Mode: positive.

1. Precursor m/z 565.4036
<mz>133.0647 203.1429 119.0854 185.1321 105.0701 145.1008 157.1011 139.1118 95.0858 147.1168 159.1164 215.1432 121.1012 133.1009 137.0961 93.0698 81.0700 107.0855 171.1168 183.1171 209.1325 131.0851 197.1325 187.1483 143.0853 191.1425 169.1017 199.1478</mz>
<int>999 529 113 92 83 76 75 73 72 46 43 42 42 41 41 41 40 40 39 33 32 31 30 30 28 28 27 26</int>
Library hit: Canthaxanthin (Euglenanone); C40H52O2; [M+H]+; CC(C=CC=C(C)C=CC1=C(C)C(=O)CCC1(C)C)=CC=CC=C(C)C=CC=C(C)C=CC1=C(C)C(=O)CCC1(C)C. Class: Lipids and lipid-like molecules / Prenol lipids. Retention time: 10.0 min.
Peaks: 215.1432 C15H19O+ | 209.1325 C16H17+ | 203.1429 C14H19O+ | 199.1478 C15H19+ | 197.1325 C15H17+ | 191.1425 C13H19O+ | 187.1483 C14H19+ | 185.1321 C14H17+ | 183.1171 C14H15+ | 171.1168 C13H15+ | 169.1017 C13H13+ | 159.1164 C12H15+ | 157.1011 C12H13+ | 147.1168 C11H15+ | 145.1008 C11H13+ | 143.0853 C11H11+ | 139.1118 C9H15O+ | 137.0961 C9H13O+ | 133.1009 C10H13+ | 133.0647 C9H9O+ | 131.0851 C10H11+ | 121.1012 C9H13+ | 119.0854 C9H11+ | 107.0855 C8H11+ | 105.0701 C8H9+ | 95.0858 C7H11+ | 93.0698 C7H9+ | 81.0700 C6H9+

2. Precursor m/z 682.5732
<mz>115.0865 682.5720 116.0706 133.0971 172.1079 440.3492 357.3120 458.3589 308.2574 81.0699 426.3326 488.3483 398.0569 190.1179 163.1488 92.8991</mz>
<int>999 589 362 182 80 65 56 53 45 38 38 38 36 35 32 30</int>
Ion C39H76N3O6+, likely [M+H]+ of C39H75N3O6; structure open. Class: Carboxylic acids and derivatives. Retention time: 10.0 min.
Peaks: 682.5720 precursor | 458.3589 C24H48N3O5+ | 440.3492 C24H46N3O4+ | 357.3120 C20H41N2O3+ | 308.2574 C19H34NO2+ | 172.1079 C7H14N3O2+ | 133.0971 C5H13N2O2+ | 116.0706 C5H10NO2+ | 115.0865 C5H11N2O+
Ranked candidates for C39H75N3O6 [M+H]+: CC(C)CCCCCCCCCCCC(=O)OC(CCCCCCCCCCCC(C)C)CC(=O)NCC(=O)NC(CCCN)C(=O)O (in silico) 21% | none of these 79%

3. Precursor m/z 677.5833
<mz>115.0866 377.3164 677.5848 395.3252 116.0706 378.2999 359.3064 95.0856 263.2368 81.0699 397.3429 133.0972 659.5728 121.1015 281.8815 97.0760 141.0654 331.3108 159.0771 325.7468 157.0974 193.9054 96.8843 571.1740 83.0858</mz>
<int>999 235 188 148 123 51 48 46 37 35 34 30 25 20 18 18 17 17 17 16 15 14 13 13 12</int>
Ion C41H77N2O5+, likely [M+H]+ of C41H76N2O5; structure open. Class: Carboxylic acids and derivatives. Retention time: 10.7 min.
Peaks: 677.5848 precursor | 395.3252 C23H43N2O3+ | 378.2999 C23H40NO3+ | 377.3164 C23H41N2O2+ | 359.3064 C23H39N2O+ | 116.0706 C5H10NO2+ | 115.0866 C5H11N2O+ | 95.0856 C7H11+
Ranked candidates for C41H76N2O5 [M+H]+: CCCCCCCCC=CCCCCCCCC(=O)OC(C=CCCCCCCCC)CCCCCCC(=O)NC(CCCN)C(=O)O 6% | CCCCCCCCC=CCCCCCCCC(=O)OC(CCCCCC=CCCCCCCCC)CC(=O)NC(CCCN)C(=O)O (in silico) 5% | none of these 89%

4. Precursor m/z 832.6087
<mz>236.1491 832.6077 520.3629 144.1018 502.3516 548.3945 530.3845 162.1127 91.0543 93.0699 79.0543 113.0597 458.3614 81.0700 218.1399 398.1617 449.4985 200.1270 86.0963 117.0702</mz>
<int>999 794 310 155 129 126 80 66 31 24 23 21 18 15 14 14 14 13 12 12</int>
DGTS 42:10, C52H81NO7, [M+H]+; DGTS or DGTA betaine lipid by its class-specific fragments. Sum composition; the individual chains are not resolved. Retention time: 10.2 min.
Peaks: 832.6077 precursor | 548.3945 C32H54NO6+ | 530.3845 C32H52NO5+ | 520.3629 C30H50NO6+ | 502.3516 C30H48NO5+ | 236.1491 C10H22NO5+ | 162.1127 C7H16NO3+ | 144.1018 C7H14NO2+

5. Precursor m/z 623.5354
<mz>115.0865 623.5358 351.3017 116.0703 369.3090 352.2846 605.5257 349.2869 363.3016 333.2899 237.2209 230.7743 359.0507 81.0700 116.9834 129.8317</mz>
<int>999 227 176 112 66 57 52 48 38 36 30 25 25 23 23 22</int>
Ion C37H71N2O5+, likely [M+H]+ of C37H70N2O5; structure open. Class: Carboxylic acids and derivatives. Retention time: 9.6 min.
Peaks: 623.5358 precursor | 605.5257 C37H69N2O4+ (H2O lost) | 369.3090 C21H41N2O3+ | 352.2846 C21H38NO3+ | 351.3017 C21H39N2O2+ | 116.0703 C5H10NO2+ | 115.0865 C5H11N2O+
Ranked candidates for C37H70N2O5 [M+H]+: CCCCCCC=CCCCCCCCC(=O)OC(CCCCCCCC)CCCCCCC(=O)NC(CCCN)C(=O)O 30% | CCCCCCC=CCCCCCCCC(=O)OC(CCCCCCC)CCCCCCCC(=O)NC(CCCN)C(=O)O (in silico) 6% | CCCCCCC=CCCCCCCCC(=O)OC(CCCCCCCCCCCCC)CC(=O)NC(CCCN)C(=O)O (in silico) 5% | none of these 59%

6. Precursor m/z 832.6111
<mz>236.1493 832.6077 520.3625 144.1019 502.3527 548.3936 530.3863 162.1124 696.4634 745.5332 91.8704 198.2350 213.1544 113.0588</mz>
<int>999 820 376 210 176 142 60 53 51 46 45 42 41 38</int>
[M+H]+ of DGTS 42:10, C52H81NO7 (rule-based lipid annotation). Retention time: 10.2 min.
Peaks: 832.6077 precursor | 548.3936 C32H54NO6+ | 530.3863 C32H52NO5+ | 520.3625 C30H50NO6+ | 502.3527 C30H48NO5+ | 236.1493 C10H22NO5+ | 162.1124 C7H16NO3+ | 144.1019 C7H14NO2+

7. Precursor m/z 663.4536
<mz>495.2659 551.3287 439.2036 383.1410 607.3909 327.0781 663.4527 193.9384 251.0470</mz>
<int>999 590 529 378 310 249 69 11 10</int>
Level 2: Tris(2,4-di-tert-butylphenyl)phosphate | C42H63O4P | [M+H]+ | CC(C)(C)c1ccc(OP(=O)(Oc2ccc(C(C)(C)C)cc2C(C)(C)C)Oc2ccc(C(C)(C)C)cc2C(C)(C)C)c(C(C)(C)C)c1. Compound class: Organic acids and derivatives > Organic phosphoric acids and derivatives. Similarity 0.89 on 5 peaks. Retention time: 11.8 min.
Peaks: 663.4527 precursor | 607.3909 C38H56O4P+ (C4H8 lost) | 551.3287 C34H48O4P+ (C8H16 lost) | 495.2659 C30H40O4P+ (C12H24 lost) | 439.2036 C26H32O4P+ | 383.1410 C22H24O4P+

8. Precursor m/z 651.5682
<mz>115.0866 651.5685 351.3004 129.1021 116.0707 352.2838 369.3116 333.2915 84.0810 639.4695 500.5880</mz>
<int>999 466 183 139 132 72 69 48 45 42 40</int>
Ion C39H75N2O5+, likely [M+H]+ of C39H74N2O5; structure open. Class: Carboxylic acids and derivatives. Retention time: 10.4 min.
Peaks: 651.5685 precursor | 369.3116 C21H41N2O3+ | 352.2838 C21H38NO3+ | 351.3004 C21H39N2O2+ | 333.2915 C21H37N2O+ | 129.1021 C6H13N2O+ | 116.0707 C5H10NO2+ | 115.0866 C5H11N2O+ | 84.0810 C5H10N+
Ranked candidates for C39H74N2O5 [M+H]+: CCCCCCCCC=CCCCCCCCC(=O)OC(CCCCCCCCCCCCC)CC(=O)NC(CCCN)C(=O)O (in silico) 9% | CCCCCCCCC=CCCCCCCCC(=O)OC(CCCCCCCC)CCCCCCC(=O)NC(CCCN)C(=O)O 7% | none of these 84%

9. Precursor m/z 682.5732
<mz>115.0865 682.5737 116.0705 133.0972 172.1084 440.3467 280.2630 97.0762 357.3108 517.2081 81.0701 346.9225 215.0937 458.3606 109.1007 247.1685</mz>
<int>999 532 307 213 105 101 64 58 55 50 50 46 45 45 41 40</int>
Ion C39H76N3O6+, likely [M+H]+ of C39H75N3O6; structure open. Class: Carboxylic acids and derivatives. Retention time: 10.1 min.
Peaks: 682.5737 precursor | 440.3467 C24H46N3O4+ | 357.3108 C20H41N2O3+ | 280.2630 C18H34NO+ | 172.1084 C7H14N3O2+ | 133.0972 C5H13N2O2+ | 116.0705 C5H10NO2+ | 115.0865 C5H11N2O+ | 109.1007 C8H13+ | 97.0762 C5H9N2+ | 81.0701 C6H9+
Ranked candidates for C39H75N3O6 [M+H]+: CC(C)CCCCCCCCCCCC(=O)OC(CCCCCCCCCCCC(C)C)CC(=O)NCC(=O)NC(CCCN)C(=O)O (in silico) 21% | none of these 79%

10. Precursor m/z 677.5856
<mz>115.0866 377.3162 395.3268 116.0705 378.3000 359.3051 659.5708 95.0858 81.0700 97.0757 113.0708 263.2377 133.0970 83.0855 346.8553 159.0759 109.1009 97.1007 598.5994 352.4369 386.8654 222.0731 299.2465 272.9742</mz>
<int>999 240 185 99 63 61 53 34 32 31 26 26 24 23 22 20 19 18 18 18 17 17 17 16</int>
Ion C41H77N2O5+, likely [M+H]+ of C41H76N2O5; structure open. Class: Carboxylic acids and derivatives. Retention time: 10.7 min.
Peaks: 659.5708 C41H75N2O4+ (H2O lost) | 395.3268 C23H43N2O3+ | 378.3000 C23H40NO3+ | 377.3162 C23H41N2O2+ | 359.3051 C23H39N2O+ | 116.0705 C5H10NO2+ | 115.0866 C5H11N2O+
Ranked candidates for C41H76N2O5 [M+H]+: CCCCCCCCC=CCCCCCCCC(=O)OC(C=CCCCCCCCC)CCCCCCC(=O)NC(CCCN)C(=O)O 6% | CCCCCCCCC=CCCCCCCCC(=O)OC(CCCCCC=CCCCCCCCC)CC(=O)NC(CCCN)C(=O)O (in silico) 5% | none of these 89%

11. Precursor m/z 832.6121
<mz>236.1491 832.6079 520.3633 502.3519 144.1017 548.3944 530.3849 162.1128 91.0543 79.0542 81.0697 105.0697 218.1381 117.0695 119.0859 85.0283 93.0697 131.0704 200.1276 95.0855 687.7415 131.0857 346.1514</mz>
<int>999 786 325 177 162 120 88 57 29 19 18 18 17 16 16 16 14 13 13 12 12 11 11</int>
[M+H]+ of DGTS 42:10, C52H81NO7 (rule-based lipid annotation). Sum composition; the individual chains are not resolved. Retention time: 10.1 min.
Peaks: 832.6079 precursor | 548.3944 C32H54NO6+ | 530.3849 C32H52NO5+ | 520.3633 C30H50NO6+ | 502.3519 C30H48NO5+ | 236.1491 C10H22NO5+ | 162.1128 C7H16NO3+ | 144.1017 C7H14NO2+

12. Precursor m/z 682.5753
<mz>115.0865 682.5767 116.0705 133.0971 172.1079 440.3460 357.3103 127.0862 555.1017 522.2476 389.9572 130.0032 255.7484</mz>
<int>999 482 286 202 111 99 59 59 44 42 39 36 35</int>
Ion C39H76N3O6+, likely [M+H]+ of C39H75N3O6; structure open. Class: Carboxylic acids and derivatives. Retention time: 10.1 min.
Peaks: 682.5767 precursor | 440.3460 C24H46N3O4+ | 357.3103 C20H41N2O3+ | 172.1079 C7H14N3O2+ | 133.0971 C5H13N2O2+ | 127.0862 C6H11N2O+ | 116.0705 C5H10NO2+ | 115.0865 C5H11N2O+
Ranked candidates for C39H75N3O6 [M+H]+: CC(C)CCCCCCCCCCCC(=O)OC(CCCCCCCCCCCC(C)C)CC(=O)NCC(=O)NC(CCCN)C(=O)O (in silico) 21% | none of these 79%

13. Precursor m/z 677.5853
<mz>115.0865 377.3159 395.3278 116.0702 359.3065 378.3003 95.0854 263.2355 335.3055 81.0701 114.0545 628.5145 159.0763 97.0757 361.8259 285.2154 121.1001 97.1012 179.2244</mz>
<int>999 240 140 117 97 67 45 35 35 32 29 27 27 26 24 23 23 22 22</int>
Ion C41H77N2O5+, likely [M+H]+ of C41H76N2O5; structure open. Class: Carboxylic acids and derivatives. Retention time: 10.9 min.
Peaks: 395.3278 C23H43N2O3+ | 378.3003 C23H40NO3+ | 377.3159 C23H41N2O2+ | 359.3065 C23H39N2O+ | 116.0702 C5H10NO2+ | 115.0865 C5H11N2O+ | 95.0854 C7H11+
Ranked candidates for C41H76N2O5 [M+H]+: CCCCCCCCC=CCCCCCCCC(=O)OC(C=CCCCCCCCC)CCCCCCC(=O)NC(CCCN)C(=O)O 6% | CCCCCCCCC=CCCCCCCCC(=O)OC(CCCCCC=CCCCCCCCC)CC(=O)NC(CCCN)C(=O)O (in silico) 5% | none of these 89%

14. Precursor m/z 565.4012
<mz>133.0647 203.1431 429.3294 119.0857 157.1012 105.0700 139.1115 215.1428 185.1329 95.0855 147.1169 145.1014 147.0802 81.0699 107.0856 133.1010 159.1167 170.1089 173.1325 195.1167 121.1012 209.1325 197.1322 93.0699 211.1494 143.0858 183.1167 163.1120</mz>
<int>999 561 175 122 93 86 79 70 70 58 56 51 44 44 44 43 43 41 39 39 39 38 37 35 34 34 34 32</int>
[M+H]+, C40H52O2, C(=CC1=C(C)C(=O)CCC1(C)C)C(C)=CC=CC(C)=CC=CC=C(C)C=CC=C(C)C=CC1=C(C)C(=O)CCC1(C)C, Canthaxanthin (Euglenanone) [level 2]. Compound class: Prenol lipids. Retention time: 10.1 min.
Peaks: 215.1428 C15H19O+ | 209.1325 C16H17+ | 203.1431 C14H19O+ from *C=C(C)C=CC1=C(C)C(=O)CCC1(C)C | 197.1322 C15H17+ | 195.1167 C15H15+ | 185.1329 C14H17+ | 183.1167 C14H15+ | 173.1325 C13H17+ | 163.1120 C11H15O+ from *C=CC1=C(C)C(=O)CCC1(C)C | 159.1167 C12H15+ | 157.1012 C12H13+ | 147.1169 C11H15+ | 147.0802 C10H11O+ | 145.1014 C11H13+ | 143.0858 C11H11+ | 139.1115 C9H15O+ from *C1=C(C)C(=O)CCC1(C)C | 133.1010 C10H13+ | 133.0647 C9H9O+ | 121.1012 C9H13+ | 119.0857 C9H11+ | 107.0856 C8H11+ | 105.0700 C8H9+ | 95.0855 C7H11+ | 93.0699 C7H9+ | 81.0699 C6H9+

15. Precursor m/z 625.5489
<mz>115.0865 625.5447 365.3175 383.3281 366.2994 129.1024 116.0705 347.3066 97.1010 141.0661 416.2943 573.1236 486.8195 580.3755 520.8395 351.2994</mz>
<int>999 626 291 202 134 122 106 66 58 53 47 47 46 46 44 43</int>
C37H72N2O5, [M+H]+: NAOrn with 2 chains, 32:0 in total or an isomer (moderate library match). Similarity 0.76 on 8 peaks. Retention time: 10.2 min.
Peaks: 625.5447 precursor | 383.3281 C22H43N2O3+ | 366.2994 C22H40NO3+ | 365.3175 C22H41N2O2+ | 141.0661 C6H9N2O2+ | 116.0705 C5H10NO2+ | 115.0865 C5H11N2O+ | 97.1010 C7H13+

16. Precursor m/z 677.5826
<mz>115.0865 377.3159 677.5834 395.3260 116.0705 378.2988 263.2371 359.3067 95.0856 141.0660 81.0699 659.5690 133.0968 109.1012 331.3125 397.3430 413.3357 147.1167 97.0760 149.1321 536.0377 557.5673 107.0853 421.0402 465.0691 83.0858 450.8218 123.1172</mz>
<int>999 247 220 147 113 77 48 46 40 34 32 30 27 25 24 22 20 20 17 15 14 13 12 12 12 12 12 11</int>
Ion C41H77N2O5+, likely [M+H]+ of C41H76N2O5; structure open. Class: Carboxylic acids and derivatives. Retention time: 10.5 min.
Peaks: 677.5834 precursor | 395.3260 C23H43N2O3+ | 378.2988 C23H40NO3+ | 377.3159 C23H41N2O2+ | 359.3067 C23H39N2O+ | 263.2371 C18H31O+ | 116.0705 C5H10NO2+ | 115.0865 C5H11N2O+
Ranked candidates for C41H76N2O5 [M+H]+: CCCCCCCCC=CCCCCCCCC(=O)OC(C=CCCCCCCCC)CCCCCCC(=O)NC(CCCN)C(=O)O 6% | CCCCCCCCC=CCCCCCCCC(=O)OC(CCCCCC=CCCCCCCCC)CC(=O)NC(CCCN)C(=O)O (in silico) 5% | none of these 89%

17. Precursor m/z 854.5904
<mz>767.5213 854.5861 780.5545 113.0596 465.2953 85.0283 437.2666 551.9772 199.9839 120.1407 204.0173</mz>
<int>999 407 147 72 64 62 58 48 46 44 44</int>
Ion formula probably C52H81NNaO7+. Retention time: 10.2 min.
Peaks: 854.5861 precursor | 465.2953 C28H42NaO4+ | 113.0596 C6H9O2+ | 85.0283 C4H5O2+

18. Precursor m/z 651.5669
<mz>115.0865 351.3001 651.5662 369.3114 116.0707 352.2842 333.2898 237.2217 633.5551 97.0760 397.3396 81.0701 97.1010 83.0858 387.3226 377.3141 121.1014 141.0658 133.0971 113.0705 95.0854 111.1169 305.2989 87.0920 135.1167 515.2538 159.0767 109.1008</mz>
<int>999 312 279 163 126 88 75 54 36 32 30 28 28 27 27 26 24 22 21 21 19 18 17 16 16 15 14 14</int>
Ion C39H75N2O5+, likely [M+H]+ of C39H74N2O5; structure open. Class: Carboxylic acids and derivatives. Retention time: 10.6 min.
Peaks: 651.5662 precursor | 369.3114 C21H41N2O3+ | 352.2842 C21H38NO3+ | 351.3001 C21H39N2O2+ | 333.2898 C21H37N2O+ | 237.2217 C16H29O+ | 116.0707 C5H10NO2+ | 115.0865 C5H11N2O+
Ranked candidates for C39H74N2O5 [M+H]+: CCCCCCCCC=CCCCCCCCC(=O)OC(CCCCCCCCCCCCC)CC(=O)NC(CCCN)C(=O)O (in silico) 9% | CCCCCCCCC=CCCCCCCCC(=O)OC(CCCCCCCC)CCCCCCC(=O)NC(CCCN)C(=O)O 7% | none of these 84%

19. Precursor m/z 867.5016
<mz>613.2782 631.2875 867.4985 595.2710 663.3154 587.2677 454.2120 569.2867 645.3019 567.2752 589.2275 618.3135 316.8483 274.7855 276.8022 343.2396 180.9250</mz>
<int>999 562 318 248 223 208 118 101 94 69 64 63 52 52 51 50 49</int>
Not annotated. Retention time: 10.1 min.

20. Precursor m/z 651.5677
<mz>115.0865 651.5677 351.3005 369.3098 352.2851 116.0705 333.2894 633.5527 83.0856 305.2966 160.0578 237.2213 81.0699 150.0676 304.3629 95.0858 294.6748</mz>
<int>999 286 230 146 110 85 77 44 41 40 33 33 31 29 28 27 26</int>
Ion C39H75N2O5+, likely [M+H]+ of C39H74N2O5; structure open. Class: Carboxylic acids and derivatives. Retention time: 10.7 min.
Peaks: 651.5677 precursor | 633.5527 C39H73N2O4+ (H2O lost) | 369.3098 C21H41N2O3+ | 352.2851 C21H38NO3+ | 351.3005 C21H39N2O2+ | 333.2894 C21H37N2O+ | 116.0705 C5H10NO2+ | 115.0865 C5H11N2O+ | 83.0856 C6H11+
Ranked candidates for C39H74N2O5 [M+H]+: CCCCCCCCC=CCCCCCCCC(=O)OC(CCCCCCCCCCCCC)CC(=O)NC(CCCN)C(=O)O (in silico) 9% | CCCCCCCCC=CCCCCCCCC(=O)OC(CCCCCCCC)CCCCCCC(=O)NC(CCCN)C(=O)O 7% | none of these 84%

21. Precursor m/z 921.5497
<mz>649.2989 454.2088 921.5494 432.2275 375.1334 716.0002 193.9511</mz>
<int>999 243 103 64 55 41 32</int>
No confident match or formula. Retention time: 10.9 min.

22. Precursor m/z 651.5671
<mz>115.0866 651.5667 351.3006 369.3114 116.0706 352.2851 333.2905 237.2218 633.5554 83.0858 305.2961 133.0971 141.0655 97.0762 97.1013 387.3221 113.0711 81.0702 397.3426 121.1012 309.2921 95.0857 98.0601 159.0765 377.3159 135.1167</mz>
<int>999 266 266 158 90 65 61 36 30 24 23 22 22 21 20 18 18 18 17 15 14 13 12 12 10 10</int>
Ion C39H75N2O5+, likely [M+H]+ of C39H74N2O5; structure open. Class: Carboxylic acids and derivatives. Retention time: 10.4 min.
Peaks: 651.5667 precursor | 369.3114 C21H41N2O3+ | 352.2851 C21H38NO3+ | 351.3006 C21H39N2O2+ | 333.2905 C21H37N2O+ | 116.0706 C5H10NO2+ | 115.0866 C5H11N2O+
Ranked candidates for C39H74N2O5 [M+H]+: CCCCCCCCC=CCCCCCCCC(=O)OC(CCCCCCCCCCCCC)CC(=O)NC(CCCN)C(=O)O (in silico) 9% | CCCCCCCCC=CCCCCCCCC(=O)OC(CCCCCCCC)CCCCCCC(=O)NC(CCCN)C(=O)O 7% | none of these 84%

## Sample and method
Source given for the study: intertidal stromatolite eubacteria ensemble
Instrument: Q Exactive
Study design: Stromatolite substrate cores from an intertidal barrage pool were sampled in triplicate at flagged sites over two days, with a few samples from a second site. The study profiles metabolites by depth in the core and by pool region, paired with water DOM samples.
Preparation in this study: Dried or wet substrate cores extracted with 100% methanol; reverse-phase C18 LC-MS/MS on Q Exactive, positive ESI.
Setting: Lower of pool
Time: day 1
Method: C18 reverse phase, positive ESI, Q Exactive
Extract: methanol (100%)
Core depth: middle
Material: stromatolite substrate core
Project: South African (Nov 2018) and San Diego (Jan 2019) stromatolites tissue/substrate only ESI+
